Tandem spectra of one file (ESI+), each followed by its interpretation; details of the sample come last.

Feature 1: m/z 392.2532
392.256 100 C21H34N3O4+ (precursor)
308.199 49 C16H26N3O3+ (C5H8O lost)
374.242 41 C21H32N3O3+ (H2O lost)
207.114 10 C11H15N2O2+
332.044 8
224.139 8 C11H18N3O2+
57.073 6
290.193 5
149.018 4
270.053 4
339.222 4
331.055 4
332.067 2
375.245 2
Result: Ion C21H34N3O4+, likely [M+H]+ of C21H33N3O4; structure open. Likely class: Benzene and substituted derivatives. Observed at 0.8 min.
Candidates for C21H33N3O4 [M+H]+, with the chance of each: CC(C)(C)C(=O)Nc1cc(NC(=O)C(C)(C)C)c(O)c(NC(=O)C(C)(C)C)c1 (in silico), p=12%; none of these, p=88%

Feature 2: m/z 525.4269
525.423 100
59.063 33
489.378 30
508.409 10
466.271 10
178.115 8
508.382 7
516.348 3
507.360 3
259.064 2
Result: Unknown. Observed at 1.3 min.

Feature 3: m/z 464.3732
447.346 100 C28H47O4+ (NH3 lost)
223.170 73 C14H23O2+
464.370 58 C28H50NO4+ (precursor)
429.336 48 C28H45O3+ (H2O + NH3 lost)
411.325 41 C28H43O2+ (2 H2O + NH3 lost)
447.171 37
401.343 28 C27H45O2+ (CH5NO2 lost)
205.160 15 C14H21O+
163.150 11 C12H19+
187.148 10 C14H19+
387.325 9 C26H43O2+ (C2H7NO2 lost)
393.316 8 C28H41O+ (H9NO3 lost)
167.107 6 C10H15O2+
107.088 5
Result: Ion formula probably C28H50NO4+. Observed at 1.6 min.

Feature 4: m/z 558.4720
281.247 100 C18H33O2+
317.268 50 C18H37O4+
523.436 49 C32H59O5+ (H2O + NH3 lost)
558.465 32
505.422 32
299.259 28 C18H35O3+
541.444 23 C32H61O6+ (NH3 lost)
263.237 21 C18H31O+
245.226 12 C18H29+
417.304 11
225.187 8
487.409 7
207.172 6
261.208 5 C14H29O4+
Result: Ion formula probably C32H64NO6+. Observed at 2.0 min.

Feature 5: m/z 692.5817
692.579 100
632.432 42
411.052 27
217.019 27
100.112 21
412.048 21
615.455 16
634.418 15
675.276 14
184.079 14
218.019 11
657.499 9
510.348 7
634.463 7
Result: No confident match or formula. Observed at 2.0 min.

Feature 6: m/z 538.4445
503.409 100 C32H55O4+ (H2O + NH3 lost)
521.415 63
485.398 28 C32H53O3+ (2 H2O + NH3 lost)
467.389 24 C32H51O2+ (H9NO3 lost)
538.441 16
279.231 8 C18H31O2+
439.411 7
295.215 6
391.358 6 C26H47O2+
405.373 5 C27H49O2+
187.147 5 C14H19+
329.244 4
520.409 4
223.167 4
Result: Ion C32H60NO5+, likely [M+NH4]+ of C32H56O5; structure open. Observed at 2.2 min.

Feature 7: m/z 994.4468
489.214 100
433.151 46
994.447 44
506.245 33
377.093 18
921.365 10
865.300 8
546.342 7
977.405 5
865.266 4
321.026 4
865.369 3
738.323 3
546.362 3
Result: Unassigned. Observed at 2.3 min.

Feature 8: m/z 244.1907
244.190 100 C13H26NO3+ (precursor)
227.165 61 C13H23O3+ (NH3 lost)
163.147 50 C12H19+ (CH7NO3 lost)
181.158 42 C12H21O+ (CH5NO2 lost)
83.088 17
121.103 15 C9H13+
95.086 14 C7H11+
55.056 13
226.186 12
97.101 10 C7H13+
93.071 10 C7H9+
81.070 9 C6H9+
69.072 9
107.087 9 C8H11+
Result: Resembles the [M+H]+ spectrum of Brassylic acid (O=C(O)CCCCCCCCCCCC(=O)O, m/z 245.1747); the precursor differs by +HN -O. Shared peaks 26, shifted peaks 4. Formula C13H25NO3, [M+H]+. The scaffold is a hypothesis. Observed at 3.4 min.

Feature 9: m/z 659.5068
659.509 100 C36H72N2O6P+ (precursor)
184.073 35 C5H15NO4P+
599.423 25
599.452 8 C33H64N2O5P+ (C3H8O lost)
623.461 7
597.412 4
319.188 3
601.458 3 C34H66O6P+ (C2H6N2 lost)
597.429 3
195.033 2
596.430 2
460.299 2
333.210 2
621.420 2
Result: Fragments are those of a sphingomyelin. Mass fits SM 31:2;O2, C36H71N2O6P, as [M+H]+. Observed at 4.3 min.

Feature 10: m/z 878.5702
601.517 100 C39H69O4+
878.563 21
861.548 14 C45H82O13P+ (NH3 lost)
Result: Ion C45H85NO13P+, likely [M+NH4]+ of C45H81O13P; structure open. Likely class: Glycerophospholipids. Observed at 5.5 min.

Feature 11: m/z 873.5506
613.517 100 C40H69O4+
873.540 32
253.091 18 C9H17O8+
679.363 15
327.288 9 C20H39O3+
813.520 6
195.035 5
711.550 4
774.573 4
184.070 3
813.563 3
829.566 3
856.669 3
776.500 3
Result: Lipid PI 37:4 (C46H81O13P, [M+H]+); chains and positions are not fixed. Observed at 5.6 min.

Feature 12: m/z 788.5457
788.545 100 C42H79NO10P+ (precursor)
730.591 57
603.532 41
184.073 26
647.505 23 C36H72O7P+
728.521 4 C40H75NO8P+ (C2H4O2 lost)
185.076 2
729.587 2
783.579 2
361.272 2
502.326 2
Result: PS 36:2, C42H78NO10P, [M+H]+; phosphatidylserine by its class-specific fragments. Only the total of carbons and double bonds is known. Observed at 6.1 min.

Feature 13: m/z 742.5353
601.518 100 C39H69O4+
184.074 27 C5H15NO4P+
Result: Composition C41H77NO8P+; not identified further. Likely class: Glycerophospholipids. Observed at 6.6 min.

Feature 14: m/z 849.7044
184.073 100 C5H15NO4P+
791.643 82
185.076 12
790.623 6
Result: Composition C47H98N2O8P+; not identified further. Likely class: Glycerophospholipids. Observed at 7.8 min.

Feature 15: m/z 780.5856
780.588 100 C45H83NO7P+ (precursor)
361.274 31 C23H37O3+
420.324 22
639.571 14 C43H75O3+
484.283 3 C25H43NO6P+
389.304 2 C25H41O3+
762.594 2
335.332 1 C23H43O+
322.349 1 C22H44N+
203.181 1
392.295 1
269.226 1
721.478 1
494.359 1
Result: Ion C45H83NO7P+, likely [M+H]+ of C45H82NO7P; structure open. Likely class: Glycerophospholipids. Observed at 7.9 min.

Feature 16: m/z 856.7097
798.633 100 C46H89NO7P+ (C4H10 lost)
184.074 68 C5H15NO4P+
796.555 48
838.698 45
780.667 34
791.547 23
837.688 21
797.584 17
618.622 13 C41H80NO2+
798.586 13
773.548 13
600.599 13
662.598 12
761.494 11
Result: [M+H]+ of PC O-42:2, C50H98NO7P (rule-based lipid annotation). Observed at 8.3 min.

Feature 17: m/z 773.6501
773.649 100 C44H90N2O6P+ (precursor)
632.629 84
614.617 23
755.642 13 C44H88N2O5P+ (H2O lost)
184.072 10
264.267 5 C18H34N+
712.600 3
392.389 3
Result: Composition C44H90N2O6P+; not identified further. Likely class: Organic phosphoric acids and derivatives. Observed at 8.4 min.

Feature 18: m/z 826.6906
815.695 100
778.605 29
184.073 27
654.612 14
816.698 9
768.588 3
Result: Unknown. Observed at 8.4 min.

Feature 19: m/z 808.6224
808.614 100 C47H87NO7P+ (precursor)
361.273 23 C23H37O3+
448.353 18 C24H51NO4P+
667.598 10
184.073 2
484.282 2 C25H43NO6P+
363.362 1 C25H47O+
749.506 1
625.515 1
790.610 1 C47H85NO6P+ (H2O lost)
350.379 1 C24H48N+
203.180 1 C15H23+
389.306 1
522.389 1 C27H57NO6P+
Result: Level 3: related to PE O-36:5, with +C6H12 (+84.0939 Da). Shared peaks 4, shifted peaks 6. That gives C47H86NO7P ([M+H]+). The formula is firmer than the structure. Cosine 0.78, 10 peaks. Observed at 8.4 min.

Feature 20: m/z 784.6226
337.274 100 C21H37O3+
448.354 60 C24H51NO4P+
184.073 44 C5H15NO4P+
643.601 36 C43H79O3+
460.280 8 C23H43NO6P+
766.624 6
363.362 5 C25H47O+
350.378 5 C24H48N+
522.388 3
339.289 2
Result: Composition C45H87NO7P+; not identified further. Likely class: Glycerophospholipids. Observed at 8.4 min.

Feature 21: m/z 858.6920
858.685 100
837.679 17
800.655 13 C46H91NO7P+ (C3H6O lost)
184.074 12 C5H15NO4P+
838.678 12
815.699 8
816.686 7 C47H95NO7P+ (C2H2O lost)
237.084 5
778.611 4 C46H85NO6P+ (C3H12O2 lost)
195.036 3
763.494 3
779.592 3
823.677 2 C49H94NO6P+•
852.692 2
Result: phosphatidylcholine; PC 41:1; C49H96NO8P; [M+H]+. Sum composition; the individual chains are not resolved. Observed at 8.5 min.

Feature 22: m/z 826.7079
808.699 100 C49H94NO7+ (H2O lost)
646.646 42 C47H82+•
628.638 16 C43H82NO+
264.268 15 C18H34N+
184.073 11 C9H12O4+•
815.700 8
664.664 6 C43H86NO3+
616.641 3
282.281 3
195.036 3
778.606 3
493.386 2
630.655 2
Result: Ion C49H96NO8+, likely [M+H]+ of C49H95NO8; structure open. Likely class: Sphingolipids. Observed at 8.7 min.

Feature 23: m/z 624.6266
624.627 100 C40H82NO3+ (precursor)
606.616 96 C40H80NO2+ (H2O lost)
284.294 10 C18H38NO+
340.357 9 C22H46NO+
266.283 5 C18H36N+
588.601 5
302.305 3 C18H40NO2+
Result: C40H81NO3, seen as [M+H]+: Cer 40:0;O2. Sum composition; the individual chains are not resolved. Class: ceramide. Observed at 8.7 min.

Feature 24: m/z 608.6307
608.632 100 C40H82NO2+ (precursor)
590.622 29 C40H80NO+ (H2O lost)
268.299 22 C18H38N+
340.358 8 C22H46NO+
286.310 4 C18H40NO+
591.353 1
Result: Ion C40H82NO2+, likely [M+H]+ of C40H81NO2; structure open. Likely class: Fatty Acyls. Observed at 9.0 min.
Candidates for C40H81NO2 [M+H]+, with the chance of each: N-[(2S,3R)-3-hydroxyoctadecan-2-yl]docosanamide, CCCCCCCCCCCCCCCCCCCCCC(=O)NC(C)C(O)CCCCCCCCCCCCCCC, p=30%; CCCCCCCCCCCCCCCCCCCCCC(=O)NC(CO)CCCCCCCCCCCCCCCC (in silico), p=5%; none of these, p=65%

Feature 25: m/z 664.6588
646.647 100 C43H84NO2+ (H2O lost)
278.285 45 C19H36N+
664.659 23 C43H86NO3+ (precursor)
628.637 14 C43H82NO+ (2 H2O lost)
296.295 8 C19H38NO+
266.284 5 C18H36N+
264.268 3
616.637 3
Result: Composition C43H86NO3+; not identified further. Likely class: Sphingolipids. Observed at 9.1 min.

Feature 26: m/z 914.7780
879.739 100 C57H99O6+ (H2O + NH3 lost)
914.768 81
856.709 30 C53H94NO7+ (C4H10 lost)
601.513 15
597.482 12
599.497 11
617.505 8
897.734 6
616.496 5 C38H66NO5+
184.073 3
615.491 3
600.507 3
261.219 2
861.737 2
Result: Composition C57H104NO7+; not identified further. Likely class: Glycerolipids. Observed at 9.2 min.

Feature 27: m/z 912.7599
912.760 100 C57H102NO7+ (precursor)
615.497 39 C39H67O5+
895.729 22
599.506 21 C39H67O4+
613.484 12 C39H65O5+
617.516 7 C39H69O5+
601.520 6 C39H69O4+
877.732 6 C57H97O6+ (H2O + NH3 lost)
597.489 4 C39H65O4+
854.702 3
589.478 3
877.680 2
909.819 2
895.795 2
Result: Composition C57H102NO7+; not identified further. Likely class: Glycerolipids. Observed at 9.2 min.

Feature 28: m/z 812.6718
812.670 100 C51H90NO6+ (precursor)
517.419 14
595.469 10 C39H63O4+
795.648 9 C51H87O6+ (NH3 lost)
519.438 9 C33H59O4+
515.408 6 C33H55O4+
491.407 6 C31H55O4+
184.073 5 C9H12O4+•
597.487 3 C39H65O4+
601.512 3 C38H67NO4+•
599.499 3
627.527 2 C40H69NO4+•
623.496 2 C40H65NO4+•
711.557 1 C45H75O6+
Result: Precursor ion composition C51H90NO6+; no structure assigned. Observed at 9.3 min.

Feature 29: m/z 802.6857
802.686 100 C50H92NO6+ (precursor)
522.522 18 C34H68NO2+
505.422 17
784.744 10
507.440 10 C32H59O4+
599.496 8 C38H65NO4+•
585.485 7 C38H65O4+
785.662 7 C50H89O6+ (NH3 lost)
540.532 6 C34H70NO3+
184.074 5 C9H12O4+•
520.505 4
519.436 4
601.514 3
503.405 3
Result: Formula only (level 4): ion C50H92NO6+; adduct uncertain. Observed at 9.6 min.

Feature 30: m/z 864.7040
864.714 100 C55H94NO6+ (precursor)
565.480 16 C35H65O5+
591.496 15 C37H67O5+
577.516 11 C37H69O4+
543.439 8 C35H59O4+
847.690 8
519.439 5 C33H59O4+
551.503 3 C35H67O4+
545.455 3 C35H61O4+
567.442 3 C37H59O4+
597.486 3 C39H65O4+
599.501 2 C39H67O4+
549.489 2 C35H65O4+
647.507 2 C43H67O4+
Result: Ion formula probably C55H94NO6+. Observed at 9.6 min.

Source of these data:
Organism: Homo sapiens
Material: fasted plasma
Clinical group: healthy control
Method: positive mode QTOF
Data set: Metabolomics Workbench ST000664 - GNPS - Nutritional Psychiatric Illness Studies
